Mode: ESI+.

{"spectrum": "S1", "precursor": 433.3306, "precursor_charge": "1+", "msms": {"57.0700": [55, "C4H9+"], "71.0854": [90, "C5H11+"], "85.1010": [69, "C6H13+"], "99.1165": [6, "C7H15+"], "127.1480": [7, "C9H19+"], "141.1633": [7, "C10H21+"], "149.0231": [100, "C8H5O3+"], "300.9886": 5}}
-> The ion is C27H45O4+. Likely class: Benzene and substituted derivatives. Elutes at 7.8 min. CE 32.

{"spectrum": "S2", "precursor": 624.4842, "precursor_charge": "1+", "msms": {"55.0543": [32, "C4H7+"], "57.0699": [22, "C4H9+"], "67.0541": [23, "C5H7+"], "69.0698": [24, "C5H9+"], "79.0540": [16, "C6H7+"], "81.0698": [55, "C6H9+"], "83.0490": [32, "C5H7O+"], "83.0854": [43, "C6H11+"], "85.0647": [21, "C5H9O+"], "93.0697": [28, "C7H9+"], "95.0491": [58, "C6H7O+"], "95.0854": [47, "C7H11+"], "99.0438": [23, "C5H7O2+"], "105.0696": [15, "C8H9+"], "107.0854": [39, "C8H11+"], "109.0646": [45, "C7H9O+"], "109.1010": [48, "C8H13+"], "111.1167": [14, "C8H15+"], "119.0853": [14, "C9H11+"], "121.1008": 30, "123.0802": 43, "123.1165": 100, "135.0802": [25, "C9H11O+"], "135.1165": [14, "C10H15+"], "137.0959": [15, "C9H13O+"], "151.0750": [20, "C9H11O2+"], "165.1270": [55, "C11H17O+"], "589.4464": [16, "C36H61O6+ (H2O + NH3 lost)"]}}
-> C36H66NO7+; most likely C36H62O7 as [M+NH4]+. No structure assigned. Elutes at 7.8 min. CE 32.

{"spectrum": "S3", "precursor": 774.5652, "precursor_charge": "1+", "msms": {"60.0808": [4, "C3H10N+"], "86.0963": [20, "C5H12N+"], "124.9995": [11, "C2H6O4P+"], "184.0728": [100, "C5H15NO4P+"], "774.5648": [27, "C42H81NO9P+ precursor"]}}
-> The ion is C42H81NO9P+. Likely class: Glycerophospholipids. Elutes at 7.8 min. CE 32.

{"spectrum": "S4", "precursor": 385.2730, "precursor_charge": "1+", "msms": {"55.0543": [4, "C4H7+"], "57.0336": [5, "C3H5O+"], "67.0541": [25, "C5H7+"], "69.0698": [5, "C5H9+"], "79.0541": [22, "C6H7+"], "81.0698": [16, "C6H9+"], "91.0541": [22, "C7H7+"], "93.0697": [19, "C7H9+"], "95.0489": [4, "C6H7O+"], "95.0853": [10, "C7H11+"], "97.0644": [3, "C6H9O+"], "105.0697": [13, "C8H9+"], "107.0853": [7, "C8H11+"], "109.0645": [2, "C7H9O+"], "109.1008": [3, "C8H13+"], "117.0696": [7, "C9H9+"], "119.0853": [9, "C9H11+"], "121.1009": 4, "129.0695": [3, "C10H9+"], "131.0851": [8, "C10H11+"], "133.1006": [6, "C10H13+"], "143.0853": [2, "C11H11+"], "145.1009": [4, "C11H13+"], "147.1167": [3, "C11H15+"], "159.1159": [3, "C12H15+"], "161.1322": [2, "C12H17+"], "301.0070": 2, "385.2730": [100, "C25H37O3+ precursor"]}}
-> The ion is C25H37O3+. Elutes at 7.9 min. CE 32.

{"spectrum": "S5", "precursor": 762.5061, "precursor_charge": "1+", "msms": {"55.0543": [4, "C4H7+"], "67.0541": [17, "C5H7+"], "69.0697": [6, "C5H9+"], "79.0540": [12, "C6H7+"], "81.0697": [17, "C6H9+"], "91.0540": [14, "C7H7+"], "93.0697": [13, "C7H9+"], "95.0853": [14, "C7H11+"], "105.0696": [8, "C8H9+"], "107.0852": [7, "C8H11+"], "109.1009": [6, "C8H13+"], "117.0695": [4, "C9H9+"], "119.0851": [8, "C9H11+"], "121.1009": 6, "131.0850": [5, "C10H11+"], "133.1006": [5, "C10H13+"], "184.0727": [16, "C5H15NO4P+"], "335.2576": [9, "C21H35O3+"], "337.2733": [7, "C21H37O3+"], "573.4871": [9, "C37H65O4+"], "621.4873": [100, "C41H65O4+"], "622.4907": 7, "762.5143": [9, "C43H73NO8P+ precursor"]}}
-> The ion is C43H73NO8P+. Elutes at 8.0 min. CE 32.

{"spectrum": "S6", "precursor": 555.4408, "precursor_charge": "1+", "msms": {"57.0700": [11, "C4H9+"], "67.0541": [10, "C5H7+"], "69.0698": [20, "C5H9+"], "81.0698": [15, "C6H9+"], "95.0491": [26, "C6H7O+"], "95.0854": [19, "C7H11+"], "109.0647": [24, "C7H9O+"], "109.1011": [25, "C8H13+"], "119.0853": [12, "C9H11+"], "121.1011": 11, "123.0803": 9, "133.1008": [9, "C10H13+"], "135.0802": [17, "C9H11O+"], "137.0959": [14, "C9H13O+"], "145.1010": [10, "C11H13+"], "161.0959": [15, "C11H13O+"], "173.0964": [10, "C12H13O+"], "183.1165": [18, "C14H15+"], "191.1425": [13, "C13H19O+"], "203.1421": [9, "C14H19O+"], "225.1279": [14, "C16H17O+"], "229.1584": [10, "C16H21O+"], "239.1790": [14, "C18H23+"], "281.1897": [57, "C20H25O+"], "299.2000": [100, "C20H27O2+"], "317.2115": [11, "C20H29O3+"], "537.4256": 9, "555.4391": [78, "C36H59O4+ precursor"]}}
-> The ion is C36H59O4+. Elutes at 7.8 min. CE 32.

{"spectrum": "S7", "precursor": 828.5551, "precursor_charge": "1+", "msms": {"60.0808": [4, "C3H10N+"], "86.0963": [20, "C5H12N+"], "124.9995": [12, "C2H6O4P+"], "184.0728": [100, "C5H15NO4P+"], "810.5967": 5, "828.5548": [21, "C48H79NO8P+ precursor"]}}
-> Fragments are those of a phosphatidylcholine. Mass fits PC 40:9, C48H78NO8P, as [M+H]+. Elutes at 8.0 min. CE 32.

{"spectrum": "S8", "precursor": 808.5128, "precursor_charge": "1+", "msms": {"67.0541": [20, "C5H7+"], "69.0697": [7, "C5H9+"], "79.0541": [10, "C6H7+"], "81.0697": [19, "C6H9+"], "86.0962": 9, "91.0541": [14, "C7H7+"], "93.0697": [10, "C7H9+"], "95.0853": [15, "C7H11+"], "105.0696": [8, "C8H9+"], "107.0853": [5, "C8H11+"], "109.1009": [6, "C8H13+"], "119.0852": [8, "C9H11+"], "121.1007": 5, "124.9995": 5, "133.1009": [5, "C10H13+"], "184.0728": 40, "185.0763": 6, "186.0767": 4, "337.2729": [17, "C21H37O3+"], "623.5031": 100, "624.5070": 8}}
-> Fragments are those of a phosphatidylserine. Mass fits PS 38:6, C44H74NO10P, as [M+H]+. Elutes at 7.9 min. CE 32.

{"spectrum": "S9", "precursor": 822.5658, "precursor_charge": "1+", "msms": {"60.0808": [5, "C3H10N+"], "86.0963": [22, "C5H12N+"], "124.9995": [13, "C2H6O4P+"], "184.0728": [100, "C5H15NO4P+"], "822.5641": [29, "C46H81NO9P+ precursor"]}}
-> C46H81NO9P+; most likely C46H80NO9P as [M+H]+. No structure assigned. Likely class: Glycerophospholipids. Elutes at 7.8 min. CE 32.

{"spectrum": "S10", "precursor": 900.5607, "precursor_charge": "1+", "msms": {"67.0541": [14, "C5H7+"], "69.0697": [4, "C5H9+"], "79.0540": [7, "C6H7+"], "81.0697": [14, "C6H9+"], "91.0540": [9, "C7H7+"], "93.0697": [7, "C7H9+"], "95.0853": [12, "C7H11+"], "105.0697": [6, "C8H9+"], "109.1009": [5, "C8H13+"], "119.0851": [5, "C9H11+"], "133.1006": [4, "C10H13+"], "337.2732": [16, "C21H37O3+"], "623.5031": 100, "624.5053": 6}}
-> PI 38:6, C47H79O13P, [M+NH4]+; phosphatidylinositol by its class-specific fragments. Sum composition; the individual chains are not resolved. Elutes at 7.9 min. CE 32.

{"spectrum": "S11", "precursor": 557.4562, "precursor_charge": "1+", "msms": {"57.0699": [5, "C4H9+"], "67.0541": [14, "C5H7+"], "69.0698": [8, "C5H9+"], "81.0698": [7, "C6H9+"], "93.0698": [6, "C7H9+"], "95.0489": [7, "C6H7O+"], "95.0853": [8, "C7H11+"], "107.0854": [5, "C8H11+"], "109.1009": [100, "C8H13+"], "119.0852": [5, "C9H11+"], "127.1114": [18, "C8H15O+"], "137.0956": [7, "C9H13O+"], "145.1009": [7, "C11H13+"], "191.1425": [5, "C13H19O+"], "221.1533": [16, "C14H21O2+"], "283.2056": [10, "C20H27O+"], "301.2158": [41, "C20H29O2+"], "557.4547": [40, "C36H61O4+ precursor"]}}
-> The ion is C36H61O4+. Elutes at 7.9 min. CE 32.

{"spectrum": "S12", "precursor": 814.5601, "precursor_charge": "1+", "msms": {"57.0335": [4, "C3H5O+"], "60.0808": [4, "C3H10N+"], "67.0541": [12, "C5H7+"], "69.0697": [10, "C5H9+"], "79.0541": [7, "C6H7+"], "81.0697": [11, "C6H9+"], "83.0853": [7, "C6H11+"], "86.0963": [17, "C5H12N+"], "91.0541": [8, "C7H7+"], "93.0697": [8, "C7H9+"], "95.0853": [11, "C7H11+"], "97.1009": [4, "C7H13+"], "105.0699": [5, "C8H9+"], "107.0854": [4, "C8H11+"], "109.1008": [6, "C8H13+"], "119.0851": [5, "C9H11+"], "121.1009": 5, "124.9996": [10, "C2H6O4P+"], "184.0727": [84, "C5H15NO4P+"], "339.2887": [100, "C21H39O3+"], "340.2916": 5, "361.2730": [56, "C23H37O3+"], "673.5029": 8}}
-> Lipid PS 38:3 (C44H80NO10P, [M+H]+); chains and positions are not fixed. Elutes at 8.0 min. CE 32.

{"spectrum": "S13", "precursor": 283.2055, "precursor_charge": "1+", "msms": {"69.0698": [10, "C5H9+"], "81.0698": [6, "C6H9+"], "93.0697": [6, "C7H9+"], "95.0490": [20, "C6H7O+"], "95.0855": [12, "C7H11+"], "97.0645": [5, "C6H9O+"], "105.0698": [11, "C8H9+"], "107.0852": [7, "C8H11+"], "109.0646": [45, "C7H9O+"], "109.1008": [6, "C8H13+"], "119.0853": [11, "C9H11+"], "121.0643": [9, "C8H9O+"], "121.1008": 8, "123.0801": 7, "133.1010": [8, "C10H13+"], "135.0799": [10, "C9H11O+"], "139.1117": [5, "C9H15O+"], "145.1009": [16, "C11H13+"], "157.1006": [10, "C12H13+"], "159.1168": [5, "C12H15+"], "161.0957": [37, "C11H13O+"], "171.1164": [8, "C13H15+"], "175.1478": [11, "C13H19+"], "185.1312": [5, "C14H17+ (C6H10O lost)"], "209.1323": [12, "C16H17+ (C4H10O lost)"], "227.1430": [11, "C16H19O+ (C4H8 lost)"], "265.1937": [6, "C20H25+ (H2O lost)"], "283.2054": [100, "C20H27O+ precursor"]}}
-> The ion is C20H27O+. Elutes at 7.8 min. CE 32.
Structure candidates, most likely first: 3,4-didehydroretinal, CC(C=CC=C(C)C=CC1=C(C)C=CCC1(C)C)=CC=O as [M+H]+ 28% | 4-hydroxyretinal, CC(C=CC=C(C)C=CC1=C(C)C(O)CCC1(C)C)=CC=O as [M+H-H2O]+ 14% | other 58%

{"spectrum": "S14", "precursor": 347.1849, "precursor_charge": "1+", "msms": {"67.0543": [14, "C5H7+"], "69.0696": [11, "C5H9+"], "81.0698": [18, "C6H9+"], "85.0645": [8, "C5H9O+"], "93.0697": [13, "C7H9+"], "95.0490": [60, "C6H7O+"], "95.0854": [25, "C7H11+"], "97.0644": [12, "C6H9O+"], "105.0696": [11, "C8H9+"], "107.0854": [16, "C8H11+"], "109.0646": [21, "C7H9O+"], "109.1010": [25, "C8H13+"], "111.0441": [13, "C6H7O2+"], "121.0643": [10, "C8H9O+"], "121.1009": 22, "123.0437": [41, "C7H7O2+"], "123.0800": 19, "123.1166": 39, "125.0595": [18, "C7H9O2+"], "137.0593": [16, "C8H9O2+"], "137.0956": [11, "C9H13O+"], "151.0748": [28, "C9H11O2+"], "167.0700": [10, "C9H11O3+"], "179.0695": [9, "C10H11O3+"], "179.1065": [8, "C11H15O2+"], "300.9773": 10, "329.1749": [20, "C20H25O4+ (H2O lost)"], "347.1842": [100, "C20H27O5+ precursor"]}}
-> The ion is C20H27O5+. Elutes at 7.8 min. CE 32.

{"spectrum": "S15", "precursor": 523.4503, "precursor_charge": "1+", "msms": {"69.0698": [7, "C5H9+"], "81.0698": [4, "C6H9+"], "105.0697": [5, "C8H9+"], "119.0854": [5, "C9H11+"], "123.1164": 5, "145.1008": [8, "C11H13+"], "157.1010": [7, "C12H13+"], "169.1008": [7, "C13H13+"], "171.1162": [5, "C13H15+"], "183.1165": [8, "C14H15+"], "185.1319": [8, "C14H17+"], "197.1319": [14, "C15H17+"], "211.1475": [16, "C16H19+"], "267.2102": [100, "C20H27+"], "523.4517": [22, "C36H59O2+ precursor"]}}
-> The ion is C36H59O2+. Elutes at 7.9 min. CE 32.
Structure candidates, most likely first: CCCCCCCCCCCCCCCC(=O)OCC=C(C)C=CC=C(C)C#CC1=C(C)CCCC1(C)C as [M+H]+ (in silico) 7% | CCCCCCCCCCCCCCCC(=O)OCC=C(C)C(O)C#CC(C)=CCC1=C(C)CCCC1(C)C as [M+H-H2O]+ 3% | other 90%

{"spectrum": "S16", "precursor": 202.2160, "precursor_charge": "1+", "msms": {"100.1119": [7, "C6H14N+"], "142.1588": [76, "C9H20N+ (C3H8O lost)"], "184.2056": [4, "C12H26N+ (H2O lost)"], "202.2159": [100, "C12H28NO+ precursor"]}}
-> C12H28NO+; most likely C12H27NO as [M+H]+. No structure assigned. Elutes at 7.9 min. CE 32.
Structure candidates for C12H27NO [M+H]+, most likely first: 4-(dibutylamino)butan-2-ol, CCCCN(CCCC)CCC(C)O (in silico) 16% | other 84%

{"spectrum": "S17", "precursor": 798.5659, "precursor_charge": "1+", "msms": {"60.0808": [5, "C3H10N+"], "86.0962": [21, "C5H12N+"], "124.9995": [12, "C2H6O4P+"], "184.0728": [100, "C5H15NO4P+"], "798.5646": [26, "C44H81NO9P+ precursor"]}}
-> Lipid PC 36:4;O (C44H80NO9P, [M+H]+); chains and positions are not fixed. Elutes at 8.0 min. CE 32.

{"spectrum": "S18", "precursor": 307.1902, "precursor_charge": "1+", "msms": {"57.0700": [11, "C4H9+"], "71.0854": [14, "C5H11+"], "85.1011": [14, "C6H13+"], "149.0231": [100, "C8H5O3+"], "167.0336": [9, "C8H7O4+"]}}
-> The ion is C18H27O4+. Likely class: Benzene and substituted derivatives. Elutes at 7.8 min. CE 32.

{"spectrum": "S19", "precursor": 202.2162, "precursor_charge": "1+", "msms": {"100.1119": [6, "C6H14N+"], "142.1588": [71, "C9H20N+ (C3H8O lost)"], "184.2055": [3, "C12H26N+ (H2O lost)"], "202.2159": [100, "C12H28NO+ precursor"]}}
-> C12H28NO+; most likely C12H27NO as [M+H]+. No structure assigned. Elutes at 7.8 min. CE 32.
Structure candidates for C12H27NO [M+H]+, most likely first: 4-(dibutylamino)butan-2-ol, CCCCN(CCCC)CCC(C)O (in silico) 16% | other 84%

{"spectrum": "S20", "precursor": 752.5236, "precursor_charge": "1+", "msms": {"86.0963": [19, "C5H12N+"], "124.9996": [11, "C2H6O4P+"], "184.0729": [100, "C5H15NO4P+"], "752.5229": [24, "C42H75NO8P+ precursor"]}}
-> Fragments are those of a phosphatidylcholine. Mass fits PC 34:5, C42H74NO8P, as [M+H]+. Only the total of carbons and double bonds is known. Elutes at 7.8 min. CE 32.

{"spectrum": "S21", "precursor": 643.4187, "precursor_charge": "1+", "msms": {"55.0543": [1, "C4H7+"], "57.0700": [2, "C4H9+"], "67.0540": [1, "C5H7+"], "69.0698": [2, "C5H9+"], "71.0854": [1, "C5H11+"], "81.0697": [2, "C6H9+"], "83.0855": [2, "C6H11+"], "85.1010": [1, "C6H13+"], "93.0309": [1, "C4H6NaO+"], "95.0856": [2, "C7H11+"], "97.0645": [1, "C6H9O+"], "97.1009": [1, "C7H13+"], "107.0855": [1, "C8H11+"], "109.1011": [3, "C8H13+"], "121.1008": 1, "123.0801": 1, "123.1165": 2, "136.0492": 1, "160.8478": 1, "177.0517": [5, "C8H10NaO3+"], "195.0358": 1, "214.9984": 1, "221.1144": [2, "C11H18NaO3+"], "445.2916": 5, "475.3024": 4, "569.4175": [2, "C34H58NaO5+ (C2H2O3 lost)"], "625.4374": 2, "643.4172": [100, "C36H60NaO8+ precursor"]}}
-> C36H60NaO8+; most likely C36H60O8 as [M+Na]+. No structure assigned. Elutes at 7.8 min. CE 32.
Structure candidates for C36H60O8 [M+Na]+, most likely first: COC1=CC(C)=CC(C)C(O)C(C)CC(C)=CC=CC(OC)C(C(C)C(O)C(C)C2CC(OC)C(C)C(C(C)C)O2)OC1=O 17% | other 83%

{"spectrum": "S22", "precursor": 339.2888, "precursor_charge": "1+", "msms": {"55.0543": [9, "C4H7+"], "57.0336": [7, "C3H5O+"], "57.0699": [6, "C4H9+"], "67.0541": [8, "C5H7+"], "69.0698": [17, "C5H9+"], "71.0855": [4, "C5H11+"], "79.0542": [2, "C6H7+"], "81.0698": [10, "C6H9+"], "83.0854": [12, "C6H11+"], "85.1009": [2, "C6H13+"], "93.0698": [5, "C7H9+"], "95.0853": [11, "C7H11+"], "97.0647": [2, "C6H9O+"], "97.1010": [8, "C7H13+"], "107.0853": [4, "C8H11+"], "109.1009": [6, "C8H13+"], "111.0799": [1, "C7H11O+"], "111.1167": [2, "C8H15+"], "121.1009": 6, "123.0800": 2, "123.1164": 3, "125.0957": [1, "C8H13O+"], "135.1163": [5, "C10H15+"], "149.1322": [3, "C11H17+"], "247.2417": [2, "C18H31+ (C3H8O3 lost)"], "265.2527": [1, "C18H33O+ (C3H6O2 lost)"], "321.2781": [1, "C21H37O2+ (H2O lost)"], "339.2888": [100, "C21H39O3+ precursor"]}}
-> The ion is C21H39O3+. Likely class: Glycerolipids. May be an in-source fragment. Elutes at 7.9 min. CE 32.

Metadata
Organism or sample type: Mus musculus
MS platform: Thermo Q Exactive HF hybrid Orbitrap
Material: liver
Medium: standard chow diet
Title: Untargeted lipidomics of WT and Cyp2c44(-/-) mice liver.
